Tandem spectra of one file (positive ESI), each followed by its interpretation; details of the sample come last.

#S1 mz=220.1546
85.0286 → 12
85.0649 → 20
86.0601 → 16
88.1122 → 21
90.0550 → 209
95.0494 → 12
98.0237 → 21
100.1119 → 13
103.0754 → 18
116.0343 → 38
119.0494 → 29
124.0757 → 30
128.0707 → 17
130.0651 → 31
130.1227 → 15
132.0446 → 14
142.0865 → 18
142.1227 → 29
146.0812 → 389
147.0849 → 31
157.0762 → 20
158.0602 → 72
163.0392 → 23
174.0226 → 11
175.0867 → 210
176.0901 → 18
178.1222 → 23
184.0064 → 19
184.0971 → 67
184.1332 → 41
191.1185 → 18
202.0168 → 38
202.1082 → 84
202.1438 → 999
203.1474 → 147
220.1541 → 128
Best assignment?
Ion C10H22NO4+, likely [M+H]+ of C10H21NO4; structure open. (p = 0.95). Observed at 0.5 min.
Annotated peaks: m/z 90.0550 C3H8NO2+; m/z 146.0812 C6H12NO3+ (C4H10O lost); m/z 184.1332 C10H18NO2+ (2 H2O lost); m/z 202.1438 C10H20NO3+ (H2O lost); m/z 220.1541 precursor

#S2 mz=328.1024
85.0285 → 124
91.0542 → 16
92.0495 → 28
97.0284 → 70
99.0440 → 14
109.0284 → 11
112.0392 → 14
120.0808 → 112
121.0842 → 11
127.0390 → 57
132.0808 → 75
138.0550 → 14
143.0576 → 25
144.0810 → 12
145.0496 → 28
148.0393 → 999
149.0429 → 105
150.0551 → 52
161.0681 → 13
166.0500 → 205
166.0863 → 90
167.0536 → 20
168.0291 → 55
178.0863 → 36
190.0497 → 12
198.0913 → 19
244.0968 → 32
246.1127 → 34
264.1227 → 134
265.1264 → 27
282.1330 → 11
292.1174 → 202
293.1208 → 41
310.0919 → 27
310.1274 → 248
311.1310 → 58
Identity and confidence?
Ion C14H18NO8+, likely [M+H]+ of C14H17NO8; structure open. (p = 0.97). Observed at 0.5 min.
Annotated peaks: m/z 85.0285 C4H5O2+; m/z 97.0284 C5H5O2+; m/z 120.0808 C8H10N+; m/z 127.0390 C6H7O3+; m/z 132.0808 C9H10N+; m/z 148.0393 C8H6NO2+; m/z 150.0551 C8H8NO2+; m/z 166.0500 C8H8NO3+; m/z 166.0863 C9H12NO2+; m/z 168.0291 C7H6NO4+

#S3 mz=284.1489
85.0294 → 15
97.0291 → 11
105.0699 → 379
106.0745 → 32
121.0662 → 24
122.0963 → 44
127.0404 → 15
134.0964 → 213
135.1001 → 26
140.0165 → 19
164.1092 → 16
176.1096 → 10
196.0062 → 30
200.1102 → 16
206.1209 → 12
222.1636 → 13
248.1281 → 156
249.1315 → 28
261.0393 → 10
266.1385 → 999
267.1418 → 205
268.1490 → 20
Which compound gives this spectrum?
Ion C14H22NO5+, likely [M+H]+ of C14H21NO5; structure open. (p = 1.00). Observed at 0.8 min.
Ranked candidates for C14H21NO5 [M+H]+: 3,4,5,6-tetrahydroxy-2-(2-phenylethylamino)hexanal, O=CC(NCCc1ccccc1)C(O)C(O)C(O)CO 14%; OCC1OC(O)(CNCCc2ccccc2)C(O)C1O (in silico) 5%; OC1COC(O)(CNCCc2ccccc2)C(O)C1O (in silico) 5%; OCC1(O)OC(CNCCc2ccccc2)C(O)C1O 3%; not listed 73%
Annotated peaks: m/z 105.0699 C8H9+; m/z 122.0963 C8H12N+; m/z 134.0964 C9H12N+; m/z 248.1281 C14H18NO3+ (2 H2O lost); m/z 266.1385 C14H20NO4+ (H2O lost)

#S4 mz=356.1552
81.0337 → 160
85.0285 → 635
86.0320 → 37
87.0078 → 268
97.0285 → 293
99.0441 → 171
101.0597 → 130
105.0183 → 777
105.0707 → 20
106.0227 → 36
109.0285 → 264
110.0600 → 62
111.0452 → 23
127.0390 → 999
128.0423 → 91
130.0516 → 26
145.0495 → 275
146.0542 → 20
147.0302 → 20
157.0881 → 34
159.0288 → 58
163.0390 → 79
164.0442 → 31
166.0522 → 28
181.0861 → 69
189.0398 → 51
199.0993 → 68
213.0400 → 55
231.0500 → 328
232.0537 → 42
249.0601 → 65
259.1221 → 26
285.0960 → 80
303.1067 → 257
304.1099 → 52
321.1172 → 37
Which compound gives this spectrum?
Ion C13H26NO10+, likely [M+NH4]+ of C13H22O10; structure open. (p = 0.99). Observed at 0.6 min.
Annotated peaks: m/z 81.0337 C5H5O+; m/z 85.0285 C4H5O2+; m/z 87.0078 C3H3O3+; m/z 97.0285 C5H5O2+; m/z 99.0441 C5H7O2+; m/z 101.0597 C5H9O2+; m/z 105.0183 C3H5O4+; m/z 109.0285 C6H5O2+; m/z 127.0390 C6H7O3+; m/z 145.0495 C6H9O4+; m/z 159.0288 C6H7O5+; m/z 163.0390 C9H7O3+; m/z 181.0861 C10H13O3+; m/z 189.0398 C7H9O6+; m/z 285.0960 C13H17O7+ (H9NO3 lost); m/z 303.1067 C13H19O8+ (2 H2O + NH3 lost)

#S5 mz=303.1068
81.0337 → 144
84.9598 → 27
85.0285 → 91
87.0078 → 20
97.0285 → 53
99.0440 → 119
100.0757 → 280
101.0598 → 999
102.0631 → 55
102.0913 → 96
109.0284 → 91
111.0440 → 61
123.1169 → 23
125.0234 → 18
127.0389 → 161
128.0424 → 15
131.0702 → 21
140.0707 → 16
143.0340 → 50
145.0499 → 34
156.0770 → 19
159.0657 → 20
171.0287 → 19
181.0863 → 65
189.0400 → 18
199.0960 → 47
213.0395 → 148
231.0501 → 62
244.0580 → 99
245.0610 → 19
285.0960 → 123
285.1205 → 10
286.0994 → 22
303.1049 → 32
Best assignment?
Composition C13H19O8+; not identified further. This ion alone may not settle the call. (p = 0.95). Observed at 0.7 min.
Annotated peaks: m/z 81.0337 C5H5O+; m/z 85.0285 C4H5O2+; m/z 97.0285 C5H5O2+; m/z 99.0440 C5H7O2+; m/z 101.0598 C5H9O2+; m/z 109.0284 C6H5O2+; m/z 111.0440 C6H7O2+; m/z 127.0389 C6H7O3+; m/z 143.0340 C6H7O4+; m/z 181.0863 C10H13O3+; m/z 199.0960 C10H15O4+; m/z 213.0395 C9H9O6+ (C4H10O2 lost); m/z 231.0501 C9H11O7+ (C4H8O lost); m/z 285.0960 C13H17O7+ (H2O lost); m/z 303.1049 precursor

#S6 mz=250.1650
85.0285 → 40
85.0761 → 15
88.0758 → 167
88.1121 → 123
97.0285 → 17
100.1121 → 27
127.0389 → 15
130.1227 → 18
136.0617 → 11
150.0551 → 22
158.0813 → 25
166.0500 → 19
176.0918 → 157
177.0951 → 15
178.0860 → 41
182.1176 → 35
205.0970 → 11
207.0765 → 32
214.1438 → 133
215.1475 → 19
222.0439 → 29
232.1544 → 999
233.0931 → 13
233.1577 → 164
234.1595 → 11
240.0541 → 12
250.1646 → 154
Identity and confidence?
Ion C11H24NO5+, likely [M+H]+ of C11H23NO5; structure open. (p = 0.99). Observed at 0.5 min.
Ranked candidates for C11H23NO5 [M+H]+: 3-[butyl(methyl)amino]-6-(hydroxymethyl)oxane-2,4,5-triol, CCCCN(C)C1C(O)OC(CO)C(O)C1O 16%; not listed 84%
Annotated peaks: m/z 88.0758 C4H10NO+; m/z 88.1121 C5H14N+; m/z 176.0918 C7H14NO4+ (C4H10O lost); m/z 214.1438 C11H20NO3+ (2 H2O lost); m/z 232.1544 C11H22NO4+ (H2O lost); m/z 250.1646 precursor

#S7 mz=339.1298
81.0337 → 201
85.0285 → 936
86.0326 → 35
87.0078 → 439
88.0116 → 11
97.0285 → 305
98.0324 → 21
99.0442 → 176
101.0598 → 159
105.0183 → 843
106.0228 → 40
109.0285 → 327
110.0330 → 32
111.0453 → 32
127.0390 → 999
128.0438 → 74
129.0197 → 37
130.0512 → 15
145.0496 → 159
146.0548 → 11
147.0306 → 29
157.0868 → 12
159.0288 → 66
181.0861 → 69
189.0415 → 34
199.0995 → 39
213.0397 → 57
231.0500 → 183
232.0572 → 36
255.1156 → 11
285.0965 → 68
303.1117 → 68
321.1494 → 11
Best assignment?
Ion C13H23O10+, likely [M+H]+ of C13H22O10; structure open. (p = 0.99). Observed at 0.7 min.
Annotated peaks: m/z 81.0337 C5H5O+; m/z 85.0285 C4H5O2+; m/z 87.0078 C3H3O3+; m/z 97.0285 C5H5O2+; m/z 99.0442 C5H7O2+; m/z 101.0598 C5H9O2+; m/z 105.0183 C3H5O4+; m/z 109.0285 C6H5O2+; m/z 127.0390 C6H7O3+; m/z 145.0496 C6H9O4+; m/z 159.0288 C6H7O5+; m/z 181.0861 C10H13O3+; m/z 285.0965 C13H17O7+ (3 H2O lost)

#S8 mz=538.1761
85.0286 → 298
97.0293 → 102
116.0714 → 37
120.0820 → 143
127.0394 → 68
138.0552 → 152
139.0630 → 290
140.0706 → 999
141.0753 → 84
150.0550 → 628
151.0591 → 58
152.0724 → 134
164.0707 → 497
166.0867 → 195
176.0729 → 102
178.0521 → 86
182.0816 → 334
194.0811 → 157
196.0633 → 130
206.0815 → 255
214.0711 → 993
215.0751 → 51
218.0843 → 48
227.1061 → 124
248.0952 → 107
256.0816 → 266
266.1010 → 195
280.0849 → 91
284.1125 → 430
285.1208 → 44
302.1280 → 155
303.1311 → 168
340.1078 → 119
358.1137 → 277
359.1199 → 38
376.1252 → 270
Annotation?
Ion C21H32NO15+, likely [M+H]+ of C21H31NO15; structure open. (p = 0.92). Observed at 0.6 min.
Annotated peaks: m/z 85.0286 C4H5O2+; m/z 97.0293 C5H5O2+; m/z 127.0394 C6H7O3+; m/z 138.0552 C7H8NO2+; m/z 139.0630 C7H9NO2+•; m/z 140.0706 C7H10NO2+; m/z 150.0550 C8H8NO2+; m/z 164.0707 C9H10NO2+; m/z 166.0867 C9H12NO2+; m/z 182.0816 C9H12NO3+; m/z 194.0811 C10H12NO3+; m/z 206.0815 C11H12NO3+; m/z 214.0711 C9H12NO5+; m/z 227.1061 C15H15O2+; m/z 256.0816 C11H14NO6+; m/z 266.1010 C13H16NO5+; m/z 284.1125 C13H18NO6+; m/z 303.1311 C13H21NO7+•; m/z 358.1137 C15H20NO9+; m/z 376.1252 C15H22NO10+

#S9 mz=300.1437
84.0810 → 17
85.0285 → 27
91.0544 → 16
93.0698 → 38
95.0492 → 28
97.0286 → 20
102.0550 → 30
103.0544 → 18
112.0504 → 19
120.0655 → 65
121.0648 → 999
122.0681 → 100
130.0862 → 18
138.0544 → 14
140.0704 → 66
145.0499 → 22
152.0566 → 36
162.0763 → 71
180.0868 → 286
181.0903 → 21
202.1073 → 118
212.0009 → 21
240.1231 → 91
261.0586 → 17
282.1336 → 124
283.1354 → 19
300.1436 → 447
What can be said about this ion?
Ion C14H22NO6+, likely [M+H]+ of C14H21NO6; structure open. (p = 0.96). Observed at 0.5 min.
Annotated peaks: m/z 120.0655 C4H10NO3+; m/z 121.0648 C8H9O+; m/z 140.0704 C7H10NO2+; m/z 162.0763 C6H12NO4+; m/z 180.0868 C6H14NO5+; m/z 202.1073 C9H16NO4+ (C5H6O2 lost); m/z 240.1231 C12H18NO4+ (C2H4O2 lost); m/z 282.1336 C14H20NO5+ (H2O lost); m/z 300.1436 precursor

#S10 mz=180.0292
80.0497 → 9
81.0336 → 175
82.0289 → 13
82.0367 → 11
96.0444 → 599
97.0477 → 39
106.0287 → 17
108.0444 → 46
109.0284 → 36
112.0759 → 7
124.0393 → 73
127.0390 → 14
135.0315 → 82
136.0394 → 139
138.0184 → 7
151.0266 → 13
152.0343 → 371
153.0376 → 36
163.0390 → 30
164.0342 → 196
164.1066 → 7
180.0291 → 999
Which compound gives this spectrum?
Composition C8H6NO4+; not identified further. (p = 0.99). Observed at 0.8 min.
Ranked candidates for C8H5NO4 [M+H]+: 7-hydroxy-4H-1,4-benzoxazine-2,3-dione, O=c1[nH]c2ccc(O)cc2oc1=O 28%; not listed 72%
Annotated peaks: m/z 81.0336 C5H5O+ (C3HNO3 lost); m/z 96.0444 C5H6NO+ (C3O3 lost); m/z 108.0444 C6H6NO+ (C2O3 lost); m/z 109.0284 C6H5O2+ (C2HNO2 lost); m/z 124.0393 C6H6NO2+ (C2O2 lost); m/z 135.0315 C7H5NO2+•; m/z 136.0394 C7H6NO2+ (CO2 lost); m/z 152.0343 C7H6NO3+ (CO lost); m/z 180.0291 precursor

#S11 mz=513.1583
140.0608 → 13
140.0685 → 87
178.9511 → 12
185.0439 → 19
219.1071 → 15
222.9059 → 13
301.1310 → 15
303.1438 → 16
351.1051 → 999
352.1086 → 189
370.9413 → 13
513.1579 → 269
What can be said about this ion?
Ion C21H30NaO13+, likely [M+Na]+ of C21H30O13; structure open. (p = 0.97). Observed at 0.9 min.
Annotated peaks: m/z 351.1051 C15H20NaO8+; m/z 513.1579 precursor

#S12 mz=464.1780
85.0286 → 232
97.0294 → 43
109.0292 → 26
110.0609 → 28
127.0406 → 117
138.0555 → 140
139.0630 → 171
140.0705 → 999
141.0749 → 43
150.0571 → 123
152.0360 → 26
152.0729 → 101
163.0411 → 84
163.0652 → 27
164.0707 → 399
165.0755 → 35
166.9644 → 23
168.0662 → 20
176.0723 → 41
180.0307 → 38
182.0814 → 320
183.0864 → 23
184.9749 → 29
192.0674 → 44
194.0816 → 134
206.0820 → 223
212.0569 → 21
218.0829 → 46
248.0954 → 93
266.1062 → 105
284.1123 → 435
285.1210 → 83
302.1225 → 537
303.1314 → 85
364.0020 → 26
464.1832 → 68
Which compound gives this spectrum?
Ion C19H30NO12+, likely [M+H]+ of C19H29NO12; structure open. (p = 0.98). Observed at 0.9 min.
Annotated peaks: m/z 85.0286 C4H5O2+; m/z 97.0294 C5H5O2+; m/z 138.0555 C7H8NO2+; m/z 139.0630 C7H9NO2+•; m/z 140.0705 C7H10NO2+; m/z 164.0707 C9H10NO2+; m/z 182.0814 C9H12NO3+; m/z 194.0816 C10H12NO3+; m/z 206.0820 C11H12NO3+; m/z 284.1123 C13H18NO6+; m/z 302.1225 C13H20NO7+

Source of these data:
Species: Zea mays
Mass spectrometer: Q-Exactive
Preparation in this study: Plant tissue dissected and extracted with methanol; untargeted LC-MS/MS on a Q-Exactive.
Treatment: untreated control
Extract: methanol
Material: corn plant tissue
Title: Corn-Bacillus Interaction V
Accession: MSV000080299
